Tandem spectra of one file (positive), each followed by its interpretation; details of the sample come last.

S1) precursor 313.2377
67.055 [35][C5H7+] 71.086 [41][C5H11+] 81.070 [38][C6H9+] 93.070 [31][C7H9+] 95.086 [35][C7H11+] 97.101 [31][C7H13+] 99.081 [41][C6H11O+] 107.086 [31][C8H11+] 109.102 [37][C8H13+] 135.117 [35][C10H15+] 141.128 [87] 169.123 [33][C10H17O2+] 277.217 [79][C18H29O2+ (2 H2O lost)] 295.227 [100][C18H31O3+ (H2O lost)]
Result: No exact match. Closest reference: FA 18:2;O ([M+H]+ 297.2424), shifted by +15.9949 (+O). Likely C18H32O4, observed as [M+H]+. The scaffold is a hypothesis. Eluted at 4.1 min.

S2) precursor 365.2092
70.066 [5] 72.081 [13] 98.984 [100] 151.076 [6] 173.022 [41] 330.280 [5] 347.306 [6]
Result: Not annotated. Eluted at 4.1 min.

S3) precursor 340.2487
81.070 [7][C6H9+] 95.086 [7][C7H11+] 109.065 [6][C7H9O+] 109.102 [5][C8H13+] 111.081 [7][C7H11O+] 121.102 [4][C9H13+] 322.238 [100][C19H32NO3+ (H2O lost)] 323.242 [23] 340.248 [16][precursor]
Result: C19H34NO4+; most likely C19H33NO4 as [M+H]+. No structure assigned. Confidence 0.90. Eluted at 4.1 min.

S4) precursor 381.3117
69.070 [17][C5H9+] 72.081 [56][C4H10N+] 83.086 [7][C6H11+] 135.081 [6][C9H11O+] 151.076 [15][C9H11O2+] 163.076 [16][C10H11O2+] 247.206 [7][C17H27O+] 275.201 [16] 292.228 [25][C18H30NO2+ (C4H11NO lost)] 346.275 [46][C22H36NO2+ (H2O + NH3 lost)] 347.278 [11] 363.301 [100][C22H39N2O2+ (H2O lost)] 364.305 [26] 381.312 [28][precursor]
Result: C22H41N2O3+; most likely C22H40N2O3 as [M+H]+. No structure assigned. Confidence 0.94. Eluted at 4.2 min.

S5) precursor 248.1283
84.960 [9] 93.070 [6][C7H9+] 107.086 [4][C8H11+] 124.088 [4] 135.117 [9][C10H15+] 143.997 [8] 202.087 [25][C12H12NO2+ (C2H6O lost)] 204.066 [30][C11H10NO3+ (C3H8 lost)] 219.089 [13][C12H13NO3+•] 220.098 [4][C12H14NO3+ (C2H4 lost)] 233.105 [100][C13H15NO3+•] 234.109 [16] 248.128 [72][precursor]
Result: C14H18NO3+; most likely C14H17NO3 as [M+H]+. No structure assigned. Confidence 0.93. Eluted at 4.2 min.

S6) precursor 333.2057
67.055 [38][C5H7+] 69.070 [31][C5H9+] 81.070 [79][C6H9+] 93.070 [30][C7H9+] 95.086 [85][C7H11+] 107.086 [30][C8H11+] 109.065 [30][C7H9O+] 109.101 [86][C8H13+] 121.102 [42][C9H13+] 123.117 [30][C9H15+] 279.232 [33] 287.201 [100][C19H27O2+ (CH2O2 lost)] 315.196 [32][C20H27O3+ (H2O lost)] 333.205 [84][precursor]
Result: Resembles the [M+H-2H2O]+ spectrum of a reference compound (CC1CCC2(CO)C(C(=O)O)=CCCC2C1(C)CCC(CO)CCO, m/z 319.2268); the precursor differs by +O -H2. Ion formula C20H29O4+. The link is tentative. Eluted at 4.2 min.

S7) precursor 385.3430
67.055 [6][C5H7+] 72.081 [65][C4H10N+] 73.065 [6][C4H9O+] 81.070 [10][C6H9+] 95.086 [13][C7H11+] 107.086 [6][C8H11+] 109.101 [7][C8H13+] 121.102 [7][C9H13+] 135.117 [6][C10H15+] 350.306 [80][C22H40NO2+ (H2O + NH3 lost)] 351.309 [22] 367.332 [100][C22H43N2O2+ (H2O lost)] 368.336 [26] 385.343 [41][precursor]
Result: C22H45N2O3+; most likely C22H44N2O3 as [M+H]+. No structure assigned. Confidence 0.98. Eluted at 4.2 min.

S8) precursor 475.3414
95.086 [70][C7H11+] 107.086 [45][C8H11+] 109.102 [46][C8H13+] 119.086 [57][C9H11+] 121.102 [44][C9H13+] 145.102 [56][C11H13+] 147.117 [51][C11H15+] 159.117 [48][C12H15+] 161.133 [43][C12H17+] 173.133 [79][C13H17+] 175.149 [65][C13H19+] 187.149 [100][C14H19+] 201.165 [60][C15H21+] 233.154 [66]
Result: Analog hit: ilexgeninA | CC1CCC2(C(=O)O)CCC3(C)C(=CCC4C5(C)CCC(O)C(C)(C(=O)O)C5CCC43C)C2C1(C)O | [M+H]+ | delta -27.9949 | -CO. Formula C29H46O5, [M+H]+. The formula is firmer than the structure. Eluted at 4.2 min.

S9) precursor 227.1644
67.055 [17][C5H7+] 71.050 [100][C4H7O+] 79.054 [5][C6H7+] 81.070 [29][C6H9+] 93.070 [15][C7H9+] 95.086 [14][C7H11+] 107.086 [7][C8H11+] 116.952 [7] 133.102 [7][C10H13+ (C3H10O3 lost)] 135.117 [15][C10H15+ (C3H8O3 lost)] 149.133 [9][C11H17+ (C2H6O3 lost)] 159.117 [10][C12H15+ (CH8O3 lost)] 163.940 [8] 163.965 [12]
Result: Composition C13H23O3+; not identified further. Confidence 1.00. Eluted at 4.3 min.

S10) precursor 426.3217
81.070 [7][C6H9+] 84.081 [7] 95.086 [10][C7H11+] 105.070 [7][C8H9+] 107.086 [7][C8H11+] 109.102 [7][C8H13+] 159.117 [8][C12H15+] 213.164 [7][C16H21+] 245.154 [7] 337.253 [7][C24H33O+ (H11NO4 lost)] 355.264 [100][C24H35O2+ (H9NO3 lost)] 356.267 [29] 373.274 [30][C24H37O3+ (2 H2O + NH3 lost)] 374.278 [9]
Result: Composition C24H44NO5+; not identified further. Class: Steroids and steroid derivatives. Confidence 1.00. Eluted at 4.3 min.

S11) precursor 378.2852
81.070 [22][C6H9+] 95.086 [20][C7H11+] 109.101 [17][C8H13+] 121.102 [19][C9H13+] 133.102 [16][C10H13+] 153.091 [13][C9H13O2+] 257.190 [18] 275.201 [85][C18H27O2+] 276.204 [18] 289.216 [13][C19H29O2+ (H11NO4 lost)] 293.211 [100][C18H29O3+ (CH11NO3 lost)] 294.215 [21] 307.227 [27][C19H31O3+ (H9NO3 lost)] 325.238 [35][C19H33O4+ (2 H2O + NH3 lost)]
Result: C19H40NO6+; most likely C19H36O6 as [M+NH4]+. No structure assigned. Confidence 0.99. Eluted at 4.3 min.

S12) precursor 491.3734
81.070 [76][C6H9+] 95.086 [100][C7H11+] 107.086 [65][C8H11+] 109.102 [65][C8H13+] 119.086 [69][C9H11+] 121.102 [76][C9H13+] 133.102 [76][C10H13+] 135.117 [60][C10H15+] 145.102 [61][C11H13+] 159.117 [88][C12H15+] 161.133 [94][C12H17+] 173.133 [69][C13H17+] 175.149 [79][C13H19+] 189.164 [65][C14H21+]
Result: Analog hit: Panaxatriol | CC1(C)CCCC(C)(C2CCC3(C)C2C(O)CC2C4(C)CCC(O)C(C)(C)C4C(O)CC23C)O1 | [M+H-H2O]+ | delta +31.9898 | +O2. That gives C30H51O5+. Likely change: two more oxygens. The scaffold is a hypothesis. Eluted at 4.3 min.

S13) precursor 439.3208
81.070 [49][C6H9+] 95.086 [100][C7H11+] 107.086 [61][C8H11+] 109.101 [61][C8H13+] 119.086 [49][C9H11+] 121.102 [51][C9H13+] 133.102 [52][C10H13+] 147.117 [46][C11H15+] 159.117 [47][C12H15+] 161.133 [45][C12H17+] 175.149 [45][C13H19+] 187.149 [44][C14H19+] 189.164 [47][C14H21+] 201.165 [49][C15H21+]
Result: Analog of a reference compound (CC(=CCCC(C)C1CCC2(C)C3=CCC4C(C)(C)C(=O)CCC4(C)C3CCC12C)C(=O)O); mass difference -16.0313, -CH4. Ion C29H43O3+, neutral C29H42O3. The link is tentative. Eluted at 4.3 min.

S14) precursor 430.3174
74.072 [99] 81.070 [35][C6H9+] 85.029 [100][C4H5O2+] 95.086 [35][C7H11+] 107.086 [23][C8H11+] 109.102 [22][C8H13+] 114.067 [29] 132.012 [24] 159.117 [21][C12H15+] 230.121 [32] 287.222 [30][C16H31O4+] 316.158 [55] 413.305 [33] 430.317 [86][precursor]
Result: [M+H]+ of CAR 16:1;O2, C23H43NO6 (rule-based lipid annotation). Eluted at 4.3 min.

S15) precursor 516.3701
95.086 [100][C7H11+] 107.086 [54][C8H11+] 109.101 [58][C8H13+] 119.086 [49][C9H11+] 121.102 [59][C9H13+] 133.102 [48][C10H13+] 135.117 [49][C10H15+] 147.117 [57][C11H15+] 161.133 [48][C12H17+] 163.148 [48][C12H19+] 173.133 [48][C13H17+] 175.149 [79][C13H19+] 187.149 [50][C14H19+] 189.164 [68][C14H21+]
Result: Composition C31H50NO5+; not identified further. This ion alone may not settle the call. Confidence 0.91. Eluted at 4.3 min.

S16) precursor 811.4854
69.034 [27][C4H5O+] 85.029 [77][C4H5O2+] 95.086 [21][C7H11+] 97.029 [78][C5H5O2+] 99.044 [18][C5H7O2+] 109.029 [73][C6H5O2+] 109.102 [13][C8H13+] 127.039 [94][C6H7O3+] 135.117 [11][C10H15+] 145.050 [100][C6H9O4+] 187.061 [23][C8H11O5+] 205.071 [93][C8H13O6+] 439.358 [19][C30H47O2+] 457.368 [13][C30H49O3+]
Result: C43H71O14+; most likely C43H70O14 as [M+H]+. No structure assigned. Class: Prenol lipids. Confidence 0.99. Eluted at 4.3 min.

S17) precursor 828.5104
69.034 [19][C4H5O+] 85.029 [50][C4H5O2+] 97.029 [41][C5H5O2+] 99.044 [12][C5H7O2+] 109.029 [89][C6H5O2+] 127.039 [79][C6H7O3+] 139.040 [7][C7H7O3+] 145.050 [45][C6H9O4+] 169.050 [14][C8H9O4+] 187.061 [24][C8H11O5+] 205.071 [100][C8H13O6+] 206.075 [8] 439.357 [10][C30H47O2+] 457.368 [7][C30H49O3+]
Result: C43H74NO14+; most likely C43H70O14 as [M+NH4]+. No structure assigned. Class: Prenol lipids. Confidence 0.98. Eluted at 4.3 min.

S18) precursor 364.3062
67.055 [24][C5H7+] 81.070 [45][C6H9+] 95.086 [52][C7H11+] 107.086 [13][C8H11+] 109.102 [35][C8H13+] 121.102 [17][C9H13+] 123.117 [22][C9H15+] 135.117 [15][C10H15+] 137.133 [12][C10H17+] 161.133 [12][C12H17+] 261.222 [28][C18H29O+] 279.232 [100][C18H31O2+ (CH11NO3 lost)] 280.236 [22] 297.243 [24][C18H33O3+ (CH9NO2 lost)]
Result: C19H42NO5+; most likely C19H38O5 as [M+NH4]+. No structure assigned. Class: Fatty Acyls. Confidence 0.99. Eluted at 4.4 min.

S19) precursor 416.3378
60.081 [13][C3H10N+] 81.070 [6][C6H9+] 85.029 [100][C4H5O2+] 86.032 [4] 95.086 [6][C7H11+] 107.086 [5][C8H11+] 109.101 [4][C8H13+] 118.087 [5][C5H12NO2+] 121.102 [5][C9H13+] 135.117 [4][C10H15+] 398.314 [5] 416.338 [47][precursor]
Result: Lipid: CAR 16:0;O (C23H45NO5, [M+H]+). Eluted at 4.4 min.

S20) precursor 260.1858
81.070 [8][C6H9+] 105.070 [5][C8H9+] 119.086 [5][C9H11+] 123.117 [7][C9H15+] 147.117 [37][C11H15+] 148.121 [4] 157.101 [5][C12H13+] 165.128 [20][C11H17O+ (C2H9NO3 lost)] 175.112 [9][C12H15O+ (CH11NO3 lost)] 193.123 [8][C12H17O2+ (CH9NO2 lost)] 211.133 [6][C12H19O3+ (CH7NO lost)] 229.144 [100][C12H21O4+ (CH5N lost)] 230.147 [14] 243.159 [8][C13H23O4+ (NH3 lost)]
Result: Composition C13H26NO4+; not identified further. Confidence 1.00. Eluted at 4.4 min.

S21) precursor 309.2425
67.055 [73][C5H7+] 71.086 [100][C5H11+] 81.070 [77][C6H9+] 93.070 [71][C7H9+] 95.086 [68][C7H11+] 97.101 [47][C7H13+] 99.081 [88][C6H11O+] 107.086 [61][C8H11+] 109.102 [53][C8H13+] 121.102 [43][C9H13+] 125.097 [55][C8H13O+] 135.117 [45][C10H15+] 151.112 [52][C10H15O+] 277.217 [99][C18H29O2+ (CH4O lost)]
Result: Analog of FA 18:3;O; mass difference +14.0157, +CH2. Ion C19H33O3+, neutral C19H32O3. Reads as one more CH2 (methylated form or homolog). The scaffold is a hypothesis. Eluted at 4.4 min.

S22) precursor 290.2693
57.070 [6][C4H9+] 69.070 [6][C5H9+] 74.060 [7][C3H8NO+] 81.070 [8][C6H9+] 88.076 [8][C4H10NO+] 93.070 [10][C7H9+] 95.086 [8][C7H11+] 107.086 [8][C8H11+] 121.102 [9][C9H13+] 122.082 [8][C4H12NO3+] 135.117 [7][C10H15+] 242.248 [36][C15H32NO+ (CH4O2 lost)] 243.252 [6] 290.269 [100][precursor]
Result: Best ion formula, uncertain: C16H36NO3+. Confidence 0.56. Eluted at 4.4 min.

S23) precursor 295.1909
67.055 [13][C5H7+] 69.070 [14][C5H9+] 81.070 [22][C6H9+] 83.086 [9][C6H11+] 93.070 [12][C7H9+] 95.086 [17][C7H11+] 107.086 [11][C8H11+] 109.102 [11][C8H13+] 121.102 [12][C9H13+] 123.044 [100][C7H7O2+] 135.117 [13][C10H15+] 163.076 [12][C10H11O2+] 277.180 [47][C17H25O3+ (H2O lost)] 277.216 [19]
Result: C17H27O4+; most likely C17H26O4 as [M+H]+. No structure assigned. Confidence 0.89. Eluted at 4.4 min.
Candidates for C17H26O4 [M+H]+, with the chance of each: O=C(O)CCCCCCCCCCc1cc(O)cc(O)c1 (in silico) 17%; 11-(3,4-dihydroxyphenyl)undecanoic acid, O=C(O)CCCCCCCCCCc1ccc(O)c(O)c1 8%; none of these 75%

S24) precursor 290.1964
67.055 [8] 109.101 [12][C8H13+] 111.044 [24][C6H7O2+] 121.102 [7][C9H13+] 135.117 [10][C10H15+] 145.102 [7][C11H13+] 153.128 [17][C10H17O+] 163.112 [32][C11H15O+] 181.123 [42][C11H17O2+] 191.107 [51][C12H15O2+ (C2H13NO3 lost)] 209.118 [26][C12H17O3+ (C2H11NO2 lost)] 227.128 [100][C12H19O4+ (C2H9NO lost)] 228.131 [14] 241.144 [42]
Result: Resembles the [M+NH4]+ spectrum of 4-Oxododecanedioic acid (O=C(O)CCCCCCCC(=O)CCC(=O)O, m/z 262.1649); the precursor differs by +C2H4. Ion C14H28NO5+, neutral C14H24O5. Treat the relationship as a lead only. Eluted at 4.5 min.

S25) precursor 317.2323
69.070 [37][C5H9+] 81.070 [33][C6H9+] 83.086 [34][C6H11+] 93.070 [25][C7H9+] 95.086 [33][C7H11+] 97.101 [39][C7H13+] 107.086 [24][C8H11+] 109.102 [23][C8H13+] 121.102 [49][C9H13+] 133.102 [25][C10H13+] 135.117 [28][C10H15+] 147.117 [23][C11H15+] 249.185 [100][C16H25O2+ (CH8O3 lost)] 281.212 [34][C17H29O3+ (2 H2O lost)]
Result: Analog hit: Nephromopsic acid | CCCCCCCCCCCCCC1OC(=O)C(C)C1C(=O)O | [M+CH3OH+H]+ | delta -42.0470 | -C3H6. Likely C16H28O4, observed as [M+CH3OH+H]+. The scaffold is a hypothesis. Eluted at 4.5 min.

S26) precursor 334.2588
81.070 [14][C6H9+] 86.097 [17] 93.070 [15][C7H9+] 107.086 [14][C8H11+] 121.102 [29][C9H13+] 133.102 [14][C10H13+] 135.117 [15][C10H15+] 151.112 [13][C10H15O+] 213.164 [13] 231.175 [15][C16H23O+] 249.185 [100][C16H25O2+ (CH11NO3 lost)] 250.189 [19] 281.211 [75][C17H29O3+ (2 H2O + NH3 lost)] 282.215 [14]
Result: C17H36NO5+; most likely C17H32O5 as [M+NH4]+. No structure assigned. Class: Fatty Acyls. Confidence 0.99. Eluted at 4.5 min.

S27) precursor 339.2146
69.070 [6][C5H9+] 81.070 [15][C6H9+] 93.070 [7][C7H9+] 95.086 [13][C7H11+] 107.086 [9][C8H11+] 109.102 [11][C8H13+] 111.081 [17][C7H11O+] 119.086 [5][C9H11+] 121.102 [9][C9H13+] 123.117 [7][C9H15+] 135.117 [7][C10H15+] 303.232 [6] 321.242 [9] 339.215 [100][precursor]
Result: C17H32NaO5+; most likely C17H32O5 as [M+Na]+. No structure assigned. Class: Fatty Acyls. This ion alone may not settle the call. Confidence 0.92. Eluted at 4.5 min.

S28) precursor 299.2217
67.055 [30][C5H7+] 81.070 [51][C6H9+] 83.086 [37][C6H11+] 93.070 [58][C7H9+] 95.086 [55][C7H11+] 107.086 [48][C8H11+] 109.102 [35][C8H13+] 121.102 [88][C9H13+] 133.102 [44][C10H13+] 135.117 [39][C10H15+] 137.097 [37][C9H13O+] 145.102 [49][C11H13+] 147.117 [40][C11H15+] 249.185 [100][C16H25O2+ (CH6O2 lost)]
Result: Composition C17H31O4+; not identified further. Confidence 1.00. Eluted at 4.5 min.

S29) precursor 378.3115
81.070 [6][C6H9+] 85.029 [12][C4H5O2+] 95.060 [12][C5H7N2+] 95.086 [5][C7H11+] 97.029 [5][C5H5O2+] 121.065 [14][C8H9O+] 127.039 [4] 305.295 [43][C20H37N2+ (C2H3NO2 lost)] 306.299 [8] 332.306 [57][C21H38N3+ (CH2O2 lost)] 333.310 [14] 334.322 [9][C21H40N3+ (CO2 lost)] 361.287 [5][C22H37N2O2+ (NH3 lost)] 378.312 [100][precursor]
Result: C22H40N3O2+; most likely C22H39N3O2 as [M+H]+. No structure assigned. Confidence 0.82. Eluted at 4.6 min.

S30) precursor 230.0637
72.081 [1] 86.097 [1] 158.060 [1][C10H8NO+ (C3H4S lost)] 169.053 [1] 170.061 [1][C11H8NO+ (C2H4S lost)] 174.038 [1][C10H8NS+ (C3H4O lost)] 197.084 [1] 202.033 [13][C11H8NOS+ (C2H4 lost)] 202.069 [1][C12H12NS+ (CO lost)] 203.036 [2] 215.040 [1] 230.064 [100][precursor]
Result: C13H12NOS+; most likely C13H11NOS as [M+H]+. No structure assigned. Confidence 0.88. Eluted at 4.6 min.
Candidates for C13H11NOS [M+H]+, with the chance of each: CCN1C(=O)c2cccc3c(S)ccc1c23 (in silico) 20%; none of these 80%

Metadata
Organism: Mus musculus
Acquired on: Q-Exactive
Material: feces
Study: assorted dataset
Keywords: hypoxia atherosclerosis sleep apnea
MassIVE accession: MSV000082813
